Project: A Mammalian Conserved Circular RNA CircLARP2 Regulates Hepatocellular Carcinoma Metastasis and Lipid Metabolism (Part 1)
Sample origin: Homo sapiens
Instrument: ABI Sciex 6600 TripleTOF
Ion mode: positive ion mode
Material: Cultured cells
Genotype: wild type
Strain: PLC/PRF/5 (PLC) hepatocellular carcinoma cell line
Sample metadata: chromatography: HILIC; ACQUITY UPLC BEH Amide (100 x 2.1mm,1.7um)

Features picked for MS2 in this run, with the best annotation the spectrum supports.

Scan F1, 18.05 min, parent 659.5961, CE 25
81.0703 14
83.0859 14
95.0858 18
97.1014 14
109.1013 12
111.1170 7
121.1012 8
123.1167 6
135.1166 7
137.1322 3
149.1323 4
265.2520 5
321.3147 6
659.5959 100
Composition C43H79O4+; not identified further. (p = 0.99)

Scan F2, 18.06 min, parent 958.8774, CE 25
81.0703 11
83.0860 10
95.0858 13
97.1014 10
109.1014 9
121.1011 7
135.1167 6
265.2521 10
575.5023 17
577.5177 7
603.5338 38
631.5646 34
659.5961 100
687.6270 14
[M+NH4]+ of TG 58:3, C61H112O6 (rule-based lipid annotation).

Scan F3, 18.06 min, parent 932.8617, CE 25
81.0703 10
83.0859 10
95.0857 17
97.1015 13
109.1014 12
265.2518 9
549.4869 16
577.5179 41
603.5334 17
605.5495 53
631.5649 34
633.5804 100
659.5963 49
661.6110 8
Fragments: 659.5963 C43H79O4+, 633.5804 C41H77O4+, 605.5495 C39H73O4+, 577.5179 C37H69O4+. triacylglycerol; TG 56:2; C59H110O6; [M+NH4]+.

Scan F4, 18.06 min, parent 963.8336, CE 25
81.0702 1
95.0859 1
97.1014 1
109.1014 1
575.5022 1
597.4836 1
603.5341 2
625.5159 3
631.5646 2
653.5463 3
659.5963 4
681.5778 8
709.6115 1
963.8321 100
Best ion formula, uncertain: C61H112NaO6+.

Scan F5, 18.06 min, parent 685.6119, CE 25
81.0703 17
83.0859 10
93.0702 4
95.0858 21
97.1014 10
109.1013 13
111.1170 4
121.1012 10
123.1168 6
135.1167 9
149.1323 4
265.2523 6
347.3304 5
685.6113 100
Main product ions: 109.1013 C8H13+, 95.0858 C7H11+, 81.0703 C6H9+. The ion is best explained as C45H81O4+.

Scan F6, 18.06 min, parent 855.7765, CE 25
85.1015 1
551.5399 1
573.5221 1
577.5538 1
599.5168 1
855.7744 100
Best ion formula, uncertain: C54H104NaO5+.

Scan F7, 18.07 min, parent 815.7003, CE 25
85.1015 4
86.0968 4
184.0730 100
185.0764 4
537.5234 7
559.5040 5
Main product ions: 537.5234 C35H69O3+, 184.0730 C5H15NO4P+. Lipid SM 42:1;O2 (C47H95N2O6P, [M+H]+); chains and positions are not fixed. (p = 0.91)

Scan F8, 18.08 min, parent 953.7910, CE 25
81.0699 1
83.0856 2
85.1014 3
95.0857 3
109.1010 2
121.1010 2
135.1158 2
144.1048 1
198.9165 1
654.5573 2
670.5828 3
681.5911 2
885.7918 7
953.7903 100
Best ion formula, uncertain: C59H110KO6+.
